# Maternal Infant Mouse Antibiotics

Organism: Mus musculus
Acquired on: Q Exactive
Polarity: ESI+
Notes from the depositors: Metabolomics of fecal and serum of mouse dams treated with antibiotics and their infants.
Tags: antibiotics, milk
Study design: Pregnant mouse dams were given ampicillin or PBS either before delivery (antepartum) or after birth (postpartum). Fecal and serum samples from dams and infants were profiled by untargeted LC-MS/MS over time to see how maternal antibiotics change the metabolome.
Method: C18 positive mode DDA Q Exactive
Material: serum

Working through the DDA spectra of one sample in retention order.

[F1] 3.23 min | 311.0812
* [311.081 10000] = C12H15N4O4S+ (precursor)
* [246.107 267]
* [245.104 2146] = C12H13N4O2+ loss of H2O2S
* [230.080 376]
* [218.023 1466] = C6H8N3O4S+ loss of C6H7N
* [173.058 353]
* [157.080 584]
* [157.015 440]
* [156.077 9297] = C6H10N3O2+
* [156.012 7974] = C6H6NO2S+
* [155.069 674]
* [154.061 380] = C6H8N3O2+
* [127.050 283] = C5H7N2O2+
* [110.060 247] = C6H8NO+
* [109.048 228]
* [108.044 4597] = C6H6NO+
* [92.050 2798] = C6H6N+
* [68.050 224]
Result: [M+H]+ of Sulfadimethoxine (C12H14N4O4S); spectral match. COc1cc(NS(=O)(=O)c2ccc(N)cc2)nc(OC)n1 Alternative with the same formula: Sulfadoxine (COc1ncnc(NS(=O)(=O)c2ccc(N)cc2)c1OC). Class: Benzenoids > Benzene and substituted derivatives.

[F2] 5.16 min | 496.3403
* [496.341 440] = C24H51NO7P+ (precursor)
* [478.330 274]
* [313.274 167]
* [185.077 541]
* [184.074 10000] = C5H15NO4P+
* [125.000 581] = C2H6O4P+
* [105.111 435]
* [104.107 9189] = C5H14NO+
* [86.097 1899] = C5H12N+
* [60.081 571] = C3H10N+
Result: lysophosphatidylcholine; LPC 16:0; C24H50NO7P; [M+H]+.

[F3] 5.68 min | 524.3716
* [524.372 301] = C26H55NO7P+ (precursor)
* [506.361 161]
* [341.305 123]
* [185.077 466]
* [184.073 10000] = C5H15NO4P+
* [125.000 732] = C2H6O4P+
* [105.110 451]
* [104.107 9072] = C5H14NO+
* [87.100 103]
* [86.097 2102] = C5H12N+
* [60.081 634] = C3H10N+
Result: Lipid: LPC 18:0 (C26H54NO7P, [M+H]+).

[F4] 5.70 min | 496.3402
* [496.337 629] = C24H51NO7P+ (precursor)
* [476.260 388]
* [351.398 358]
* [331.823 320]
* [326.069 331]
* [314.111 322]
* [292.771 290]
* [290.198 329]
* [185.078 318]
* [184.073 10000] = C5H15NO4P+
* [156.931 276]
* [133.086 361]
* [125.000 336]
* [109.108 276]
* [105.111 358]
* [104.107 8276] = C5H14NO+
* [86.097 2261] = C5H12N+
* [60.081 700] = C3H10N+
Result: Lipid: LPC 16:0 (C24H50NO7P, [M+H]+).

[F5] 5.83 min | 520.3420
* [501.816 452]
* [497.944 427]
* [459.260 383]
* [438.002 435]
* [366.418 347]
* [184.074 10000] = C5H15NO4P+
* [127.057 357]
* [125.000 401] = C2H6O4P+
* [104.107 6372] = C5H14NO+
* [89.060 527]
* [86.097 2283] = C5H12N+
* [62.029 317]
* [59.924 304]
* [59.050 441] = C3H7O+
Result: Lipid: LPC 18:2 (C26H50NO7P, [M+H]+).

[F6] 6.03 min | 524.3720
* [524.370 356] = C26H55NO7P+ (precursor)
* [327.202 2644]
* [283.175 458]
* [239.150 243]
* [221.139 236]
* [185.077 307]
* [184.074 6479] = C5H15NO4P+
* [177.112 1090]
* [133.086 6641]
* [125.000 320]
* [105.111 208]
* [104.107 4697] = C5H14NO+
* [89.060 10000]
* [87.044 335]
* [86.097 1074] = C5H12N+
* [71.086 160]
* [60.081 311]
* [57.070 177]
Result: Lipid: LPC 18:0 (C26H54NO7P, [M+H]+).
